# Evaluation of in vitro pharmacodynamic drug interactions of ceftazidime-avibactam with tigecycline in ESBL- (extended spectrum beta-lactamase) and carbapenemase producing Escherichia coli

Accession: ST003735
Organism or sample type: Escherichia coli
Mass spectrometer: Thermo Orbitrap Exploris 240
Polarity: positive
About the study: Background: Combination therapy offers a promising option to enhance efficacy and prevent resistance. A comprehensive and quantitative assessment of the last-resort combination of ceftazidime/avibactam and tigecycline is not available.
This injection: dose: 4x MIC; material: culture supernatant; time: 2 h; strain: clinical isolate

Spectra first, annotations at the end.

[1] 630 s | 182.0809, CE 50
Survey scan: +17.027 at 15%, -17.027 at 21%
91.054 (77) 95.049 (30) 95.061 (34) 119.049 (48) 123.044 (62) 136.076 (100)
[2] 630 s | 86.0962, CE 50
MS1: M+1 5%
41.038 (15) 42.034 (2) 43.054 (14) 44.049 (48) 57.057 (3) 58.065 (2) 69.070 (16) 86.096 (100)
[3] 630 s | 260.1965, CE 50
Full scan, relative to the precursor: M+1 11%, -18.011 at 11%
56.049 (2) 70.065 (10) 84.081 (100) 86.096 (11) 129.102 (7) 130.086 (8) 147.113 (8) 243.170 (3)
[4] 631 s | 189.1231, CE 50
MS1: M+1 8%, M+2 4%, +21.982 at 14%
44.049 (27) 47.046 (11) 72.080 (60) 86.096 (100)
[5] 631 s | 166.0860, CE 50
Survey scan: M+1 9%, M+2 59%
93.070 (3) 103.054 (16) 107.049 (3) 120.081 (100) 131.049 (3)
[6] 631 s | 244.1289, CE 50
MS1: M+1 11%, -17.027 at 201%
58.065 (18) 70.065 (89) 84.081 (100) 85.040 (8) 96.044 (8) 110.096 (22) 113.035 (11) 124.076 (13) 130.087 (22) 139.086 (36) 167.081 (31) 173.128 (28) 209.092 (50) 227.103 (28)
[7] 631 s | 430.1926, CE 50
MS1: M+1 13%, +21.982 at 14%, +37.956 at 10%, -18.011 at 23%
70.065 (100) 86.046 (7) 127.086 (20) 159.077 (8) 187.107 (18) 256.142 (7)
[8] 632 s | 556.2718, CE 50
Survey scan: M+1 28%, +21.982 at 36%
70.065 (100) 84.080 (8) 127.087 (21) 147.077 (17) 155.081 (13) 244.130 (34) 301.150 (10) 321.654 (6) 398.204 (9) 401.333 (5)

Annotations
1 (182.0809): Putatively Tyrosine (C9H11NO3, [M+H]+): O=C(O)C(N)Cc1ccc(O)cc1.
Peak formulas, by exact mass: 91.054 = C7H7+ benzyl/tropylium; 95.049 = C6H7O+ (*c1ccc(O)cc1); 119.049 = C8H7O+; 123.044 = C7H7O2+; 136.076 = C8H10NO+ tyrosine immonium
2 (86.0962): The ion is C5H12N+. Estimated probability 1.00.
Peak formulas, by exact mass: 41.038 = C3H5+; 42.034 = C2H4N+; 43.054 = C3H7+; 44.049 = C2H6N+; 69.070 = C5H9+; 86.096 = C5H12N+ precursor
3 (260.1965): H-Lys-Leu-OH, C12H25N3O3, [M+H]+, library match (level 2). SMILES CC(C)CC(NC(=O)C(N)CCCCN)C(=O)O Regioisomers cannot be ruled out by MS2. Class: Carboxylic acids and derivatives.
Peak formulas, by exact mass: 56.049 = C3H6N+; 84.081 = C5H10N+; 86.096 = C5H12N+; 129.102 = C6H13N2O+; 130.086 = C6H12NO2+; 147.113 = C6H15N2O2+; 243.170 = C12H23N2O3+
4 (189.1231): The ion is C8H17N2O3+. Possibly formed in the source. Estimated probability 1.00.
Peak formulas, by exact mass: 44.049 = C2H6N+; 72.080 = C4H10N+; 86.096 = C5H12N+
5 (166.0860): C9H11NO2, seen as [M+H]+. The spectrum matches Phenylalanine, NC(Cc1ccccc1)C(=O)O (MSI level 2). (Organic acids and derivatives > Carboxylic acids and derivatives).
Peak formulas, by exact mass: 93.070 = C7H9+; 103.054 = C8H7+; 107.049 = C7H7O+; 120.081 = C8H10N+; 131.049 = C9H7O+
6 (244.1289): Tentative composition C10H18N3O4+. Estimated probability 0.82.
Peak formulas, by exact mass: 58.065 = C3H8N+; 70.065 = C4H8N+; 84.081 = C5H10N+; 85.040 = C3H5N2O+; 96.044 = C5H6NO+; 110.096 = C7H12N+; 113.035 = C4H5N2O2+; 124.076 = C7H10NO+; 130.087 = C6H12NO2+; 139.086 = C7H11N2O+; 167.081 = C8H11N2O2+; 173.128 = C8H17N2O2+; 209.092 = C10H13N2O3+; 227.103 = C10H15N2O4+
7 (430.1926): Likely formula C17H27N5O8 ([M+H]+, ion C17H28N5O8+). Class: Polypeptides.
Peak formulas, by exact mass: 70.065 = C4H8N+; 127.086 = C6H11N2O+; 187.107 = C8H15N2O3+
8 (556.2718): Likely formula C23H37N7O9 ([M+H]+, ion C23H38N7O9+). Class: Polypeptides. Estimated probability 0.99.
Peak formulas, by exact mass: 70.065 = C4H8N+; 84.080 = C5H10N+; 127.087 = C6H11N2O+; 147.077 = C5H11N2O3+; 155.081 = C7H11N2O2+; 244.130 = C11H14N7+; 301.150 = C12H21N4O5+
Structure candidates for C23H37N7O9 [M+H]+, most likely first: 0.11 CC(O)C(NC(=O)CN)C(=O)N1CCCC1C(=O)NCC(=O)N1CCCC1C(=O)NC(CCC(N)=O)C(=O)O; 0.89 something else
